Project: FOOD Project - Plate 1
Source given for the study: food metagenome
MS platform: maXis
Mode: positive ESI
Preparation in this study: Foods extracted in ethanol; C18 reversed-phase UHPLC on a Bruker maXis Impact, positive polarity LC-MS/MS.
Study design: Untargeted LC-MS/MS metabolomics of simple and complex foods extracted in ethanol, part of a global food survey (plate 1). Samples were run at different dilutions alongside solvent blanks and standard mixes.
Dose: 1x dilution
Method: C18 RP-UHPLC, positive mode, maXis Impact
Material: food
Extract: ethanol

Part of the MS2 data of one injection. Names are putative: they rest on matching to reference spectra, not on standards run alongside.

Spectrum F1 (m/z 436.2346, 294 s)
151.0758 : 108 (C9H11O2+)
181.0866 : 999 (C10H13O3+)
182.0896 : 115
Assignment: C23H34NO7+; most likely C23H30O7 as [M+NH4]+. No structure assigned.

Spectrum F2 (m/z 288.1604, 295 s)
115.0544 : 132 (C9H7+)
137.0601 : 410 (C8H9O2+)
143.0495 : 154 (C10H7O+)
160.0526 : 128 (C10H8O2+•)
171.0448 : 185 (C11H7O2+)
175.0761 : 107 (C11H11O2+)
188.0474 : 104 (C11H8O3+•)
203.0710 : 999 (C12H11O3+)
204.0744 : 106
288.1605 : 93 (precursor)
Assignment: Composition C17H22NO3+; not identified further. Likely class: Phenols.

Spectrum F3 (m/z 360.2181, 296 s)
86.0969 : 508 (C5H12N+)
112.0759 : 44 (C6H10NO+)
135.0443 : 999 (C8H7O2+)
136.0482 : 44
161.0606 : 62 (C10H9O2+)
199.0750 : 42 (C13H11O2+)
227.0718 : 56
257.1154 : 34
330.1707 : 94 (C19H24NO4+)
360.2185 : 270 (precursor)
Assignment: Composition C21H30NO4+; not identified further.

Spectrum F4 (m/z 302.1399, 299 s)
98.0602 : 109 (C5H8NO+)
112.0750 : 295 (C6H10NO+)
123.0443 : 236 (C7H7O2+)
131.0485 : 110 (C9H7O+)
135.0445 : 284 (C8H7O2+)
137.0606 : 314 (C8H9O2+)
141.0694 : 222 (C11H9+)
169.0655 : 308 (C12H9O+)
175.0390 : 999 (C10H7O3+)
217.0497 : 151 (C12H9O4+)
Assignment: C17H20NO4+; most likely C17H19NO4 as [M+H]+. No structure assigned.

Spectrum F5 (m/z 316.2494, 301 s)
85.0287 : 999 (C4H5O2+)
86.0321 : 56
129.0704 : 100 (C10H9+)
131.0492 : 111 (C9H7O+)
144.1020 : 144 (C7H14NO2+)
155.1435 : 76 (C10H19O+)
157.0653 : 140
187.0765 : 293
257.1756 : 147 (C14H25O4+)
316.2498 : 301 (precursor)
Assignment: Lipid: CAR 10:0 (C17H33NO4, [M+H]+).

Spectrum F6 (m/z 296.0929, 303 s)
207.0670 : 87 (C11H11O4+)
235.0635 : 999 (C15H9NO2+•)
236.0688 : 237
238.0504 : 184 (C14H8NO3+)
263.0581 : 520 (C16H9NO3+•)
264.0629 : 143
266.0460 : 162 (C15H8NO4+)
280.0605 : 90 (C16H10NO4+)
281.0690 : 374 (C16H11NO4+•)
296.0935 : 361 (precursor)
Assignment: Level 3: C17H13NO4 | [M+H]+ | Piperolactam D or isomer | COc1c(OC)c(O)c2c3c(cc4ccccc42)NC(=O)c13

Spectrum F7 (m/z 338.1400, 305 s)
115.0540 : 178 (C9H7+)
121.0650 : 473 (C8H9O+)
135.0443 : 354 (C8H7O2+)
143.0486 : 157 (C10H7O+)
159.0441 : 69 (C10H7O2+)
171.0452 : 197 (C11H7O2+)
173.0606 : 92 (C11H9O2+)
201.0557 : 999 (C12H9O3+)
202.0590 : 112
338.1393 : 66 (precursor)
Assignment: Composition C20H20NO4+; not identified further.

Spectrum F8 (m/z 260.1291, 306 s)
89.0385 : 35 (C7H5+)
117.0336 : 100 (C8H5O+)
135.0444 : 40 (C8H7O2+)
145.0287 : 409 (C9H5O2+)
146.0324 : 32
147.0444 : 96 (C9H7O2+ coumaroyl acylium)
163.0396 : 174 (C9H7O3+ caffeoyl acylium)
175.0396 : 999 (C10H7O3+ (piece *C(=O)C=Cc1ccc2c(c1)OCO2))
176.0427 : 82
260.1289 : 186 (precursor)
Assignment: [M+H]+ of Ilepcimide (C15H17NO3); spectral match. O=C(C=Cc1ccc2c(c1)OCO2)N1CCCCC1

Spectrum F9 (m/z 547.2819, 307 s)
135.0441 : 59 (C8H7O2+)
201.0563 : 39
272.1289 : 189 (C16H18NO3+)
273.1338 : 27
274.1445 : 999 (C16H20NO3+)
275.1493 : 197
276.1516 : 21
296.1278 : 35
Assignment: Composition C32H39N2O6+; not identified further.

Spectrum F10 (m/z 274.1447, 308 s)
115.0543 : 231 (C9H7+)
135.0443 : 544 (C8H7O2+)
136.0477 : 51
143.0494 : 252 (C10H7O+)
159.0445 : 73 (C10H7O2+)
171.0446 : 216 (C11H7O2+)
173.0604 : 99 (C11H9O2+ (piece *C=CC=Cc1ccc2c(c1)OCO2))
201.0551 : 999 (C12H9O3+ (piece *C(=O)C=CC=Cc1ccc2c(c1)OCO2))
202.0586 : 136
272.1291 : 157
Assignment: Neutral formula C16H19NO3 ([M+H]+); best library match Piperlonguminine, SMILES CC(C)CNC(=O)C=CC=Cc1ccc2c(c1)OCO2.

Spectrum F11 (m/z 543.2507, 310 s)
135.0444 : 40
201.0554 : 199 (C12H9O3+)
202.0587 : 26
272.1293 : 999 (C16H18NO3+)
273.1328 : 188
Assignment: Composition C32H35N2O6+; not identified further.

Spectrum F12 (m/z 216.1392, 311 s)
86.0967 : 23
103.0545 : 501 (C8H7+)
104.0577 : 31
112.0764 : 24
131.0496 : 999 (C9H7O+)
132.0534 : 69
216.1391 : 236 (precursor)
Assignment: Composition C14H18NO+; not identified further. Likely class: Cinnamic acids and derivatives.

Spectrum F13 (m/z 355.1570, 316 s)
135.0442 : 999 (C8H7O2+)
136.0491 : 57
137.0612 : 73
151.0756 : 401 (C9H11O2+)
152.0791 : 40
173.0585 : 117
177.0925 : 42 (C11H13O2+)
189.0921 : 70 (C12H13O2+)
199.0768 : 42 (C13H11O2+)
201.0583 : 39
Assignment: Composition C21H23O5+; not identified further.
Structure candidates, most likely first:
  COc1ccc(CC2COC=C2Cc2ccc3c(c2)OCO3)cc1OC as [M+H]+ (in silico): 15%
  3,4-dimethoxy-3,4-desmethylenedioxycubebin, COc1ccc(CC2COC(O)C2Cc2ccc3c(c2)OCO3)cc1OC as [M+H-H2O]+: 13%
  9-Hydroxy-3,4-dimethoxy-3',4'-methylenoxy-9,9'-epoxylignan, COc1ccc(CC2C(Cc3ccc4c(c3)OCO4)COC2O)cc1OC as [M+H-H2O]+: 6%
  something else: 66%

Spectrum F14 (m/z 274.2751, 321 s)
88.0750 : 67 (C4H10NO+)
102.0916 : 38 (C5H12NO+)
106.0866 : 91 (C4H12NO2+)
115.0543 : 51
135.0443 : 82
143.0496 : 46
171.0443 : 49
201.0551 : 115
256.2642 : 178 (C16H34NO+)
274.2755 : 999 (precursor)
Assignment: Composition C16H36NO2+; not identified further.
Structure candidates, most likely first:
  Palmitic acid, CCCCCCCCCCCCCCCC(=O)O as [M+NH4]+: 30%
  Lauryldiethanolamine, CCCCCCCCCCCCN(CCO)CCO as [M+H]+: 7%
  something else: 63%

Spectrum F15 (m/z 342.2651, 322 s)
85.0292 : 999 (C4H5O2+)
135.0448 : 86 (C8H7O2+)
144.1012 : 113 (C7H14NO2+)
157.0480 : 60
163.1495 : 85 (C12H19+)
168.1383 : 81 (C10H18NO+)
196.1322 : 101
273.1383 : 75
283.1903 : 118 (C16H27O4+)
342.2658 : 389 (precursor)
Assignment: Level 3: CAR 12:1 | C19H35NO4 | [M+H]+. The chain is known only by its carbons and double bonds.

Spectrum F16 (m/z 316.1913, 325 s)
86.0970 : 82 (C5H12N+)
112.0757 : 280 (C6H10NO+)
137.0600 : 999 (C8H9O2+)
138.0926 : 64 (C8H12NO+)
157.0645 : 99 (C11H9O+)
164.1069 : 106 (C10H14NO+)
179.1314 : 100
180.1376 : 85 (C11H18NO+)
189.0918 : 274 (C12H13O2+)
316.1929 : 416 (precursor)
Assignment: C19H26NO3+; most likely C19H25NO3 as [M+H]+. No structure assigned.
Structure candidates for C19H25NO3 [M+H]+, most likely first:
  COc1cc(CCC=CC=CC(=O)N2CCCCC2)ccc1O (in silico): 18%
  something else: 82%

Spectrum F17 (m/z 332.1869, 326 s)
86.0966 : 361 (C5H12N+)
103.0548 : 195 (C8H7+)
112.0760 : 540 (C6H10NO+)
129.0698 : 151 (C10H9+)
131.0494 : 987 (C9H7O+)
135.0439 : 155 (C8H7O2+)
157.0648 : 358 (C11H9O+)
161.0609 : 422 (C10H9O2+)
187.0758 : 999 (C12H11O2+)
332.1869 : 506 (precursor)
Assignment: Composition C19H26NO4+; not identified further. Likely class: Benzodioxoles.

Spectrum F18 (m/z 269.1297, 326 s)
181.0880 : 312 (C13H11N+•)
196.1131 : 403 (C14H14N+)
197.1091 : 347 (C13H13N2+)
198.1150 : 368 (C13H14N2+•)
201.0562 : 359
211.0870 : 519 (C13H11N2O+)
224.1065 : 384 (C15H14NO+)
225.1034 : 773 (C14H13N2O+)
226.1099 : 999 (C14H14N2O+•)
254.1046 : 265 (C15H14N2O2+•)
Assignment: C16H17N2O2+; most likely C16H16N2O2 as [M+H]+. No structure assigned.
Structure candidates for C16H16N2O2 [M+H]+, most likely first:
  CC1=CC(C)=NC1=C1C(=O)C(c2[nH]c(C)cc2C)C1=O: 10%
  CC1=CC(C)N2C(=O)C3=C4C(C)=CC(C)N4C(=O)C3=C12: 3%
  something else: 87%

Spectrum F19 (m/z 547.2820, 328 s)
135.0441 : 116 (C8H7O2+)
201.0551 : 271 (C12H9O3+)
202.0585 : 35
274.1447 : 999 (C16H20NO3+)
275.1483 : 186
Assignment: Composition C32H39N2O6+; not identified further. Likely class: Benzodioxoles.

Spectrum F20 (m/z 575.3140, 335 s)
135.0444 : 44 (C8H7O2+)
201.0558 : 198 (C12H9O3+)
202.0594 : 43
286.1454 : 999 (C17H20NO3+)
287.1492 : 346
288.1604 : 508 (C17H22NO3+)
289.1634 : 92
Assignment: Composition C34H43N2O6+; not identified further. Likely class: Benzodioxoles.

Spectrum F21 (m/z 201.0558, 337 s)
89.0391 : 20
115.0549 : 999 (C9H7+)
116.0581 : 66
143.0501 : 288 (C10H7O+)
144.0537 : 21
159.0449 : 39
171.0455 : 110 (C11H7O2+)
173.0604 : 29
201.0560 : 197 (precursor)
Assignment: Composition C12H9O3+; not identified further.

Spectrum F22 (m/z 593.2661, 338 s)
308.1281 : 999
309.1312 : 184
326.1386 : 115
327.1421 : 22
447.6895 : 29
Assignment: Composition C34H38N2NaO6+; not identified further.

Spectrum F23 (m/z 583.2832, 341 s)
98.0602 : 127 (C5H8NO+)
169.0659 : 70 (C12H9O+)
201.0549 : 102 (C12H9O3+)
227.0713 : 543 (C14H11O3+)
228.0748 : 82
286.1454 : 458 (C17H20NO3+)
287.1490 : 81
298.1452 : 999 (C18H20NO3+)
299.1487 : 186
300.1590 : 87 (C18H22NO3+)
Assignment: Composition C35H39N2O6+; not identified further.

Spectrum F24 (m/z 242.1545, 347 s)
115.0544 : 50 (C9H7+)
128.0626 : 348 (C10H8+•)
129.0696 : 472 (C10H9+)
130.0743 : 73
151.1007 : 236
155.0623 : 74
157.0651 : 999 (C11H9O+)
158.0696 : 125
242.1546 : 124 (precursor)
Assignment: Composition C16H20NO+; not identified further.

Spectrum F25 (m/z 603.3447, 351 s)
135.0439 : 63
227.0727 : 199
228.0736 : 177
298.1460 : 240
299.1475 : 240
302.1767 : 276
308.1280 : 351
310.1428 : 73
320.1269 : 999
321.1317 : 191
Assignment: Unknown.

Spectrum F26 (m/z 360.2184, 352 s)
85.0290 : 268 (C4H5O2+)
86.0966 : 563 (C5H12N+)
131.0484 : 62
135.0440 : 999 (C8H7O2+)
136.0496 : 99
161.0598 : 129 (C10H9O2+)
299.2251 : 68
320.1281 : 117
358.2961 : 159
360.2176 : 200 (precursor)
Assignment: Composition C21H30NO4+; not identified further.

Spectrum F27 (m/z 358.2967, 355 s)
85.0285 : 999 (C4H5O2+)
131.0503 : 50 (C9H7O+)
135.0446 : 388 (C8H7O2+)
136.0470 : 185
144.1015 : 207 (C7H14NO2+)
145.1046 : 51
197.1895 : 54 (C13H25O+)
299.2229 : 230 (C17H31O4+)
300.2254 : 50
358.2965 : 396 (precursor)
Assignment: [M+H]+ of CAR 13:0, C20H39NO4 (rule-based lipid annotation). Branching and the place of the chain on the backbone are not determined.

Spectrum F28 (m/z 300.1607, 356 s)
103.0543 : 328 (C8H7+)
131.0494 : 999 (C9H7O+)
135.0438 : 118 (C8H7O2+)
141.0701 : 566 (C11H9+)
159.0448 : 86 (C10H7O2+)
161.0601 : 199 (C10H9O2+)
169.0652 : 589 (C12H9O+)
197.0604 : 213 (C13H9O2+)
199.0756 : 185 (C13H11O2+)
227.0706 : 224 (C14H11O3+)
Assignment: Composition C18H22NO3+; not identified further.

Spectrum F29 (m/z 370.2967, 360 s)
85.0286 : 999 (C4H5O2+)
86.0321 : 42
109.1017 : 36
121.1011 : 49 (C9H13+)
135.1176 : 52 (C10H15+)
144.1024 : 162 (C7H14NO2+)
191.1813 : 59
209.1899 : 43 (C14H25O+)
311.2234 : 128 (C18H31O4+)
370.2972 : 599 (precursor)
Assignment: CAR 14:1, C21H39NO4, [M+H]+; acylcarnitine by its class-specific fragments. Double-bond position and branching are not determined.

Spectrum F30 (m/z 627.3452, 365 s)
112.0760 : 64 (C6H10NO+)
131.0495 : 42 (C9H7O+)
161.0604 : 93 (C10H9O2+)
201.0918 : 23
227.0714 : 94 (C14H11O3+)
312.1609 : 173 (C19H22NO3+)
313.1643 : 37
314.1765 : 999 (C19H24NO3+)
315.1797 : 209
316.1823 : 23
Assignment: Composition C38H47N2O6+; not identified further.
